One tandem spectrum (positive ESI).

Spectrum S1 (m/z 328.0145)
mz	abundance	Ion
106.9504	37
122.9245	138	C2HBrF+
124.9227	520	CH2BrO2+
176.0657	204
192.0398	999	C8H7F3O2+•
192.9106	38
193.0437	91
Call: Formula only (level 4): C11H13BrF3NO2, [M+H]+. Retention 4.6 min.

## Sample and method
Sample origin: Homo sapiens
Acquired on: Q Exactive
Treatment: tobramycin
Material: sputum
Aspergillus reads: present
Extract: methanol, then water/methanol 4:1
Clinical group: cystic fibrosis
Method: HILIC positive DDA Q Exactive
Project: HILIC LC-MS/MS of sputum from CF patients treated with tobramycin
Tags: Cystic fibrosis, HILIC, Sputum
Repository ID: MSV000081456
